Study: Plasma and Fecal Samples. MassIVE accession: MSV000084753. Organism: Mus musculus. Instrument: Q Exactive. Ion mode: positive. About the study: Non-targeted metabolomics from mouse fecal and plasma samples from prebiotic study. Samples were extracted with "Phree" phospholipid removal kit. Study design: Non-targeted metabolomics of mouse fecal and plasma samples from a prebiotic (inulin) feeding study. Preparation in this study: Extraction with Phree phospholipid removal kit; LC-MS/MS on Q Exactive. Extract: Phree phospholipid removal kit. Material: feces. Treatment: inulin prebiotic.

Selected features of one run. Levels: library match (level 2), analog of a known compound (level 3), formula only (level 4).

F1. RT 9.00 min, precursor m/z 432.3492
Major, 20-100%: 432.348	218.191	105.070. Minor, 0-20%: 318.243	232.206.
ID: The ion is C27H46NO3+.
Peaks:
m/z 105.070 C8H9+
m/z 218.191 C15H24N+
m/z 232.206 C16H26N+
m/z 318.243 C20H32NO2+
m/z 432.348 precursor

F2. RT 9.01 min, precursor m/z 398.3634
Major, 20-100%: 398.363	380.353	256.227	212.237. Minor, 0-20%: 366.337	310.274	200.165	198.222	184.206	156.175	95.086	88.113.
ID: Ion C24H48NO3+, likely [M+H]+ of C24H47NO3; structure open.
Peaks:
m/z 156.175 C10H22N+
m/z 184.206 C12H26N+
m/z 200.165 C11H22NO2+
m/z 212.237 C14H30N+
m/z 256.227 C15H30NO2+
m/z 366.337 C23H44NO2+ (loss of CH4O)
m/z 380.353 C24H46NO2+ (loss of H2O)
m/z 398.363 precursor

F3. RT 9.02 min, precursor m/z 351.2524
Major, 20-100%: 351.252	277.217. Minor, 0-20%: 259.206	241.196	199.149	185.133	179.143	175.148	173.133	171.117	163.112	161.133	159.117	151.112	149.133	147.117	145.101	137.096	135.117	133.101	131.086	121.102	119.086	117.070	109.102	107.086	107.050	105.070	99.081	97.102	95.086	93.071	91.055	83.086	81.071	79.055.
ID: No annotation.

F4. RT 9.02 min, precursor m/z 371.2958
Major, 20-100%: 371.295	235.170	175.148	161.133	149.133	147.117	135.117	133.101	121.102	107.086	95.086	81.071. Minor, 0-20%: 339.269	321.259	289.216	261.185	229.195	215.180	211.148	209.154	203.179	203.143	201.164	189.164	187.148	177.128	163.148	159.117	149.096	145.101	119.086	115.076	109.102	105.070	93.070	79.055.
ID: The ion is C25H39O2+. Likely class: Steroids and steroid derivatives.
Peaks:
m/z 79.055 C6H7+
m/z 81.071 C6H9+
m/z 93.070 C7H9+
m/z 95.086 C7H11+
m/z 105.070 C8H9+
m/z 107.086 C8H11+
m/z 109.102 C8H13+
m/z 115.076 C6H11O2+
m/z 119.086 C9H11+
m/z 121.102 C9H13+
m/z 133.101 C10H13+
m/z 135.117 C10H15+
m/z 145.101 C11H13+
m/z 147.117 C11H15+
m/z 149.096 C10H13O+
m/z 149.133 C11H17+
m/z 159.117 C12H15+
m/z 161.133 C12H17+
m/z 163.148 C12H19+
m/z 175.148 C13H19+
m/z 177.128 C12H17O+
m/z 187.148 C14H19+
m/z 189.164 C14H21+
m/z 201.164 C15H21+
m/z 203.143 C14H19O+
m/z 203.179 C15H23+
m/z 209.154 C13H21O2+
m/z 211.148 C16H19+
m/z 215.180 C16H23+
m/z 229.195 C17H25+
m/z 235.170 C15H23O2+
m/z 261.185 C17H25O2+
m/z 289.216 C19H29O2+ (loss of C6H10)
m/z 321.259 C24H33+ (loss of CH6O2)
m/z 339.269 C24H35O+ (loss of CH4O)
m/z 371.295 precursor

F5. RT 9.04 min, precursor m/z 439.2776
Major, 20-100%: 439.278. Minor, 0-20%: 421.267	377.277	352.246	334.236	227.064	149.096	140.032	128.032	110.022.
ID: Ion C21H40N2NaO6+, likely [M+Na]+ of C21H40N2O6; structure open. Likely class: Carboxylic acids and derivatives.
Peaks:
m/z 110.022 C3H5NNaO2+
m/z 128.032 C3H7NNaO3+
m/z 140.032 C4H7NNaO3+
m/z 227.064 C7H12N2NaO5+
m/z 334.236 C18H33NNaO3+
m/z 352.246 C18H35NNaO4+ (loss of C3H5NO2)
m/z 377.277 C20H38N2NaO3+ (loss of CH2O3)
m/z 421.267 C21H38N2NaO5+ (loss of H2O)
m/z 439.278 precursor
Structure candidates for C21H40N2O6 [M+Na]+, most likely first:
CCCCCCCCCCCCCC(O)CC(=O)NCC(=O)NC(CO)C(=O)O (in silico), p=0.07
CC(C)CCCCCCCCCCC(O)CC(=O)NCC(=O)NC(CO)C(=O)O (in silico), p=0.05
not listed, p=0.88

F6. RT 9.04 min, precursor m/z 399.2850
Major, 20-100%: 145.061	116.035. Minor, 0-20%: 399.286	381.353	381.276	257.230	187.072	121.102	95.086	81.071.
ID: The ion is C21H39N2O5+. Likely class: Carboxylic acids and derivatives.
Peaks:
m/z 95.086 C7H11+
m/z 116.035 C4H6NO3+
m/z 145.061 C5H9N2O3+
m/z 381.276 C21H37N2O4+ (loss of H2O)
m/z 399.286 precursor

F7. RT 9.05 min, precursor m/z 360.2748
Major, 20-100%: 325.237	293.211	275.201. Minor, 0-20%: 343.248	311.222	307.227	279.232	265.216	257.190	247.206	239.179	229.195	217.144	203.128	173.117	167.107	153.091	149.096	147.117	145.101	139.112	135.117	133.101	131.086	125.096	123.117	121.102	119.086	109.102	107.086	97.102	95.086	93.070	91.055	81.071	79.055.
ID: The ion is C19H38NO5+.
Peaks:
m/z 81.071 C6H9+
m/z 91.055 C7H7+
m/z 93.070 C7H9+
m/z 95.086 C7H11+
m/z 97.102 C7H13+
m/z 107.086 C8H11+
m/z 109.102 C8H13+
m/z 119.086 C9H11+
m/z 121.102 C9H13+
m/z 123.117 C9H15+
m/z 125.096 C8H13O+
m/z 131.086 C10H11+
m/z 133.101 C10H13+
m/z 135.117 C10H15+
m/z 139.112 C9H15O+
m/z 145.101 C11H13+
m/z 147.117 C11H15+
m/z 149.096 C10H13O+
m/z 153.091 C9H13O2+
m/z 167.107 C10H15O2+
m/z 173.117 C9H17O3+
m/z 203.128 C10H19O4+
m/z 217.144 C11H21O4+
m/z 229.195 C17H25+
m/z 247.206 C17H27O+
m/z 257.190 C18H25O+
m/z 265.216 C17H29O2+ (loss of C2H9NO3)
m/z 275.201 C18H27O2+ (loss of CH11NO3)
m/z 279.232 C18H31O2+ (loss of CH7NO3)
m/z 293.211 C18H29O3+ (loss of CH9NO2)
m/z 307.227 C19H31O3+ (loss of 2 H2O + NH3)
m/z 311.222 C18H31O4+ (loss of CH7NO)
m/z 325.237 C19H33O4+ (loss of H2O + NH3)
m/z 343.248 C19H35O5+ (loss of NH3)

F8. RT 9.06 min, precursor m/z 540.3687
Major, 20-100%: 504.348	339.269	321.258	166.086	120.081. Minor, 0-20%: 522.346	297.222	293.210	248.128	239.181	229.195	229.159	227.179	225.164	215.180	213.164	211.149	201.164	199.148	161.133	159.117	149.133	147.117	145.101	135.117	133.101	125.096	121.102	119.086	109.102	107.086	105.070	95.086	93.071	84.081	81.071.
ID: [M+H]+, C33H49NO5, CC(CCC(=O)NC(Cc1ccccc1)C(=O)O)C1CCC2C3CCC4CC(O)CCC4(C)C3CC(O)C12C, Phe-DCA [level 2] The isomer Phe-HDCA (CC(CCC(=O)NC(Cc1ccccc1)C(=O)O)C1CCC2C3CC(O)C4CC(O)CCC4(C)C3CCC12C) fits about as well.
Peaks:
m/z 81.071 C6H9+
m/z 93.071 C7H9+
m/z 95.086 C7H11+
m/z 105.070 C8H9+
m/z 107.086 C8H11+
m/z 109.102 C8H13+
m/z 119.086 C9H11+
m/z 120.081 C8H10N+
m/z 121.102 C9H13+
m/z 125.096 C8H13O+
m/z 133.101 C10H13+
m/z 135.117 C10H15+
m/z 145.101 C11H13+
m/z 147.117 C11H15+
m/z 149.133 C11H17+
m/z 159.117 C12H15+
m/z 161.133 C12H17+
m/z 166.086 C9H12NO2+
m/z 199.148 C15H19+
m/z 201.164 C15H21+
m/z 211.149 C16H19+
m/z 213.164 C16H21+
m/z 215.180 C16H23+
m/z 225.164 C17H21+
m/z 227.179 C17H23+
m/z 229.159 C16H21O+
m/z 239.181 C18H23+
m/z 248.128 C14H18NO3+
m/z 297.222 C21H29O+
m/z 321.258 C24H33+
m/z 339.269 C24H35O+
m/z 504.348 C33H46NO3+ (loss of 2 H2O)

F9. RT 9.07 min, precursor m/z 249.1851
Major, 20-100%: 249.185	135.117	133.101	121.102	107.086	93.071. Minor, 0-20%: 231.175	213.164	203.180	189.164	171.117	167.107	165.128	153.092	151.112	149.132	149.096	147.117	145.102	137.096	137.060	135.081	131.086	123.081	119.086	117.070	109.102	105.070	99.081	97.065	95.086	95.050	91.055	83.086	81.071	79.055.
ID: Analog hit: FA 18:4;O | [M+H-H2O]+ | delta -26.0157 | -C2H2. That gives C16H25O2+. The link is tentative.
Peaks:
m/z 79.055 C6H7+
m/z 81.071 C6H9+
m/z 83.086 C6H11+
m/z 91.055 C7H7+
m/z 93.071 C7H9+
m/z 95.086 C7H11+
m/z 97.065 C6H9O+
m/z 99.081 C6H11O+
m/z 105.070 C8H9+
m/z 107.086 C8H11+
m/z 109.102 C8H13+
m/z 117.070 C9H9+
m/z 119.086 C9H11+
m/z 121.102 C9H13+
m/z 123.081 C8H11O+
m/z 131.086 C10H11+
m/z 133.101 C10H13+
m/z 135.081 C9H11O+
m/z 135.117 C10H15+
m/z 137.096 C9H13O+
m/z 145.102 C11H13+
m/z 147.117 C11H15+
m/z 149.096 C10H13O+
m/z 151.112 C10H15O+ (loss of C6H10O)
m/z 153.092 C9H13O2+ (loss of C7H12)
m/z 171.117 C13H15+ (loss of C3H10O2)
m/z 189.164 C14H21+ (loss of C2H4O2)
m/z 203.180 C15H23+ (loss of CH2O2)
m/z 213.164 C16H21+ (loss of 2 H2O)
m/z 231.175 C16H23O+ (loss of H2O)
m/z 249.185 precursor

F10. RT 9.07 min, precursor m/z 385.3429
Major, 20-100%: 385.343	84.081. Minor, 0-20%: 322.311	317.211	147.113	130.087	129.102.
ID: Ion C22H45N2O3+, likely [M+H]+ of C22H44N2O3; structure open. Likely class: Carboxylic acids and derivatives.
Peaks:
m/z 84.081 C5H10N+
m/z 130.087 C6H12NO2+
m/z 147.113 C6H15N2O2+
m/z 322.311 C21H40NO+ (loss of CH5NO2)
m/z 385.343 precursor
Structure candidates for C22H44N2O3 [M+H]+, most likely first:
2-amino-6-(hexadecanoylamino)hexanoic acid, CCCCCCCCCCCCCCCC(=O)NCCCCC(N)C(=O)O, p=0.18
Lys-C16:0, CCCCCCCCCCCCCCCC(=O)NC(CCCCN)C(=O)O, p=0.12
not listed, p=0.70

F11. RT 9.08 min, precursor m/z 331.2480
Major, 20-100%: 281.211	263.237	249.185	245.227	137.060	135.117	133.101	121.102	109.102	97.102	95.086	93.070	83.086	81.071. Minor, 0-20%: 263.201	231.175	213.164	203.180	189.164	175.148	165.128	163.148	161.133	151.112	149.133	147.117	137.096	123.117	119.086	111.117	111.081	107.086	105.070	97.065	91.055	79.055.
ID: Ion C18H35O5+, likely [M+H]+ of C18H34O5; structure open. Likely class: Fatty Acyls.
Peaks:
m/z 79.055 C6H7+
m/z 81.071 C6H9+
m/z 83.086 C6H11+
m/z 91.055 C7H7+
m/z 93.070 C7H9+
m/z 95.086 C7H11+
m/z 97.065 C6H9O+
m/z 97.102 C7H13+
m/z 105.070 C8H9+
m/z 107.086 C8H11+
m/z 109.102 C8H13+
m/z 111.081 C7H11O+
m/z 111.117 C8H15+
m/z 119.086 C9H11+
m/z 121.102 C9H13+
m/z 123.117 C9H15+
m/z 133.101 C10H13+
m/z 135.117 C10H15+
m/z 137.060 C8H9O2+
m/z 137.096 C9H13O+
m/z 147.117 C11H15+
m/z 149.133 C11H17+
m/z 151.112 C10H15O+
m/z 161.133 C12H17+
m/z 163.148 C12H19+
m/z 165.128 C11H17O+
m/z 175.148 C13H19+
m/z 203.180 C15H23+
m/z 213.164 C16H21+
m/z 231.175 C16H23O+
m/z 249.185 C16H25O2+ (loss of C2H10O3)
m/z 263.201 C17H27O2+ (loss of CH8O3)
m/z 281.211 C17H29O3+ (loss of CH6O2)
Structure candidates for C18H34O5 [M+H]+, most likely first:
COC(=O)CCCCCCCC(O)CCCCCCC(=O)OC (in silico), p=0.12
not listed, p=0.88

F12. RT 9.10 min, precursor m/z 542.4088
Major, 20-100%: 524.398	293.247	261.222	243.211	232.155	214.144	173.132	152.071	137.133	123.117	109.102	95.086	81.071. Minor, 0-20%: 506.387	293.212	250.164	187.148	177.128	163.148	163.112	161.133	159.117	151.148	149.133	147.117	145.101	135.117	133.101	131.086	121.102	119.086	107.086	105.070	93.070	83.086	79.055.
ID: Formula only (level 4): ion C27H62NO5P2+; adduct uncertain.
Peaks:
m/z 79.055 C6H7+
m/z 81.071 C6H9+
m/z 83.086 C6H11+
m/z 93.070 C7H9+
m/z 95.086 C7H11+
m/z 105.070 C8H9+
m/z 107.086 C8H11+
m/z 109.102 C8H13+
m/z 119.086 C9H11+
m/z 121.102 C9H13+
m/z 123.117 C9H15+
m/z 131.086 C10H11+
m/z 133.101 C10H13+
m/z 135.117 C10H15+
m/z 137.133 C10H17+
m/z 145.101 C11H13+
m/z 147.117 C11H15+
m/z 149.133 C11H17+
m/z 151.148 C11H19+
m/z 152.071 C8H10NO2+
m/z 159.117 C12H15+
m/z 161.133 C12H17+
m/z 163.112 C11H15O+
m/z 163.148 C12H19+
m/z 173.132 C13H17+
m/z 177.128 C12H17O+
m/z 187.148 C14H19+
m/z 243.211 C18H27+
m/z 261.222 C18H29O+
m/z 293.247 C19H33O2+
m/z 524.398 C27H60NO4P2+ (loss of H2O)

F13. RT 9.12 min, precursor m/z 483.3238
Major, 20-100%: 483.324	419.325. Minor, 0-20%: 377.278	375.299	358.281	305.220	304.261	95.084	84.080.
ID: No annotation.

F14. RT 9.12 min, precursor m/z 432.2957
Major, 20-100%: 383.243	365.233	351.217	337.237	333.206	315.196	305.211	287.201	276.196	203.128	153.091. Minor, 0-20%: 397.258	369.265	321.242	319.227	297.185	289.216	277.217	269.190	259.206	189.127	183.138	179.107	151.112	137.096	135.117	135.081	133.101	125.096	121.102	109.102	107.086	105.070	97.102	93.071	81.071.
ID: Ion C22H42NO7+, likely [M+NH4]+ of C22H38O7; structure open.
Peaks:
m/z 81.071 C6H9+
m/z 97.102 C7H13+
m/z 105.070 C8H9+
m/z 107.086 C8H11+
m/z 109.102 C8H13+
m/z 125.096 C8H13O+
m/z 133.101 C10H13+
m/z 135.081 C9H11O+
m/z 137.096 C9H13O+
m/z 151.112 C10H15O+
m/z 153.091 C9H13O2+
m/z 179.107 C11H15O2+
m/z 183.138 C11H19O2+
m/z 203.128 C10H19O4+
m/z 269.190 C19H25O+
m/z 287.201 C19H27O2+
m/z 305.211 C19H29O3+
m/z 315.196 C20H27O3+
m/z 319.227 C20H31O3+
m/z 333.206 C20H29O4+ (loss of C2H13NO3)
m/z 337.237 C20H33O4+ (loss of C2H9NO3)
m/z 351.217 C20H31O5+ (loss of C2H11NO2)
m/z 365.233 C21H33O5+ (loss of CH9NO2)
m/z 369.265 C21H37O5+ (loss of CH5NO2)
m/z 383.243 C21H35O6+ (loss of CH7NO)
m/z 397.258 C22H37O6+ (loss of H2O + NH3)

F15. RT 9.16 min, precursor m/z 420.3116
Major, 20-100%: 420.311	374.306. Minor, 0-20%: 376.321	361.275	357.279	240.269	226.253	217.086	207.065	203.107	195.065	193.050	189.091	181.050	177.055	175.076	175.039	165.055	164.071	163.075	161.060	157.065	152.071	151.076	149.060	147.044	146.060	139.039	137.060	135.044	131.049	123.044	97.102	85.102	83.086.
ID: The ion is C25H42NO4+.
Peaks:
m/z 83.086 C6H11+
m/z 85.102 C6H13+
m/z 97.102 C7H13+
m/z 123.044 C7H7O2+
m/z 131.049 C9H7O+
m/z 135.044 C8H7O2+
m/z 137.060 C8H9O2+
m/z 139.039 C7H7O3+
m/z 147.044 C9H7O2+
m/z 149.060 C9H9O2+
m/z 152.071 C8H10NO2+
m/z 157.065 C11H9O+
m/z 161.060 C10H9O2+
m/z 163.075 C10H11O2+
m/z 164.071 C9H10NO2+
m/z 165.055 C9H9O3+
m/z 175.039 C10H7O3+
m/z 175.076 C11H11O2+
m/z 181.050 C9H9O4+
m/z 189.091 C12H13O2+
m/z 193.050 C10H9O4+
m/z 195.065 C10H11O4+
m/z 226.253 C15H32N+
m/z 240.269 C16H34N+
m/z 357.279 C24H37O2+ (loss of CH5NO2)
m/z 361.275 C23H37O3+ (loss of C2H5NO)
m/z 374.306 C24H40NO2+ (loss of CH2O2)
m/z 376.321 C24H42NO2+ (loss of CO2)
m/z 420.311 precursor

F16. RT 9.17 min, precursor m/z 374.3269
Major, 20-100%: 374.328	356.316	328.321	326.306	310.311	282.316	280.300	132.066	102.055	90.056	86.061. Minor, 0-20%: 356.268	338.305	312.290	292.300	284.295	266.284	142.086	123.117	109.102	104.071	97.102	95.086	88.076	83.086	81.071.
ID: Ion C21H44NO4+, likely [M+H]+ of C21H43NO4; structure open. Likely class: Carboxylic acids and derivatives.
Peaks:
m/z 81.071 C6H9+
m/z 83.086 C6H11+
m/z 86.061 C4H8NO+
m/z 90.056 C3H8NO2+
m/z 95.086 C7H11+
m/z 97.102 C7H13+
m/z 102.055 C4H8NO2+
m/z 104.071 C4H10NO2+
m/z 109.102 C8H13+
m/z 123.117 C9H15+
m/z 132.066 C5H10NO3+
m/z 266.284 C18H36N+
m/z 280.300 C19H38N+ (loss of C2H6O4)
m/z 282.316 C19H40N+ (loss of C2H4O4)
m/z 284.295 C18H38NO+ (loss of C3H6O3)
m/z 292.300 C20H38N+ (loss of CH6O4)
m/z 310.311 C20H40NO+ (loss of CH2O2 + H2O)
m/z 312.290 C19H38NO2+ (loss of C2H6O2)
m/z 326.306 C20H40NO2+ (loss of CH4O2)
m/z 328.321 C20H42NO2+ (loss of CH2O2)
m/z 338.305 C21H40NO2+ (loss of 2 H2O)
m/z 356.316 C21H42NO3+ (loss of H2O)
m/z 374.328 precursor
Structure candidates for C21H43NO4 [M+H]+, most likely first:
CCCCCCCCCCCCCCCC(O)C(CO)NC(C)C(=O)O (in silico), p=0.20
not listed, p=0.80

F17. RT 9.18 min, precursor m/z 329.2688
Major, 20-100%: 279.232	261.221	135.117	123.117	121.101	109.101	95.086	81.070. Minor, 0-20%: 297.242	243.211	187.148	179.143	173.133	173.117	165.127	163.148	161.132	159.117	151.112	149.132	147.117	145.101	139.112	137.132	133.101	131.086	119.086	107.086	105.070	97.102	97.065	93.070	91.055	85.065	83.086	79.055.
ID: Ion C19H37O4+, likely [M+H]+ of C19H36O4; structure open.
Peaks:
m/z 79.055 C6H7+
m/z 81.070 C6H9+
m/z 83.086 C6H11+
m/z 85.065 C5H9O+
m/z 91.055 C7H7+
m/z 93.070 C7H9+
m/z 95.086 C7H11+
m/z 97.065 C6H9O+
m/z 97.102 C7H13+
m/z 105.070 C8H9+
m/z 107.086 C8H11+
m/z 109.101 C8H13+
m/z 119.086 C9H11+
m/z 121.101 C9H13+
m/z 123.117 C9H15+
m/z 131.086 C10H11+
m/z 133.101 C10H13+
m/z 135.117 C10H15+
m/z 137.132 C10H17+
m/z 139.112 C9H15O+
m/z 145.101 C11H13+
m/z 147.117 C11H15+
m/z 149.132 C11H17+
m/z 151.112 C10H15O+
m/z 159.117 C12H15+
m/z 161.132 C12H17+
m/z 163.148 C12H19+
m/z 165.127 C11H17O+
m/z 173.117 C9H17O3+
m/z 173.133 C13H17+
m/z 179.143 C12H19O+
m/z 243.211 C18H27+ (loss of CH10O4)
m/z 261.221 C18H29O+ (loss of CH8O3)
m/z 279.232 C18H31O2+ (loss of CH6O2)
m/z 297.242 C18H33O3+ (loss of CH4O)

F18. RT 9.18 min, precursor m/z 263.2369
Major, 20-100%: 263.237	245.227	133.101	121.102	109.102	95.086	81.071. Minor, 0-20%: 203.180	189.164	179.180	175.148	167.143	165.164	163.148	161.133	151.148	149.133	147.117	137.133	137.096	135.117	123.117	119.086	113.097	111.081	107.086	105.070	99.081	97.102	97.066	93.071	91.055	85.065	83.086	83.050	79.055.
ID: The ion is C18H31O+. Likely class: Fatty Acyls.
Peaks:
m/z 79.055 C6H7+
m/z 81.071 C6H9+
m/z 83.050 C5H7O+
m/z 83.086 C6H11+
m/z 85.065 C5H9O+
m/z 91.055 C7H7+
m/z 93.071 C7H9+
m/z 95.086 C7H11+
m/z 97.066 C6H9O+
m/z 97.102 C7H13+
m/z 99.081 C6H11O+
m/z 105.070 C8H9+
m/z 107.086 C8H11+
m/z 109.102 C8H13+
m/z 111.081 C7H11O+
m/z 113.097 C7H13O+
m/z 119.086 C9H11+
m/z 121.102 C9H13+
m/z 123.117 C9H15+
m/z 133.101 C10H13+
m/z 135.117 C10H15+
m/z 137.096 C9H13O+
m/z 137.133 C10H17+
m/z 147.117 C11H15+
m/z 149.133 C11H17+
m/z 151.148 C11H19+
m/z 161.133 C12H17+
m/z 163.148 C12H19+
m/z 165.164 C12H21+ (loss of C6H10O)
m/z 167.143 C11H19O+ (loss of C7H12)
m/z 175.148 C13H19+ (loss of C5H12O)
m/z 179.180 C13H23+ (loss of C5H8O)
m/z 189.164 C14H21+ (loss of C4H10O)
m/z 203.180 C15H23+ (loss of C3H8O)
m/z 245.227 C18H29+ (loss of H2O)
m/z 263.237 precursor
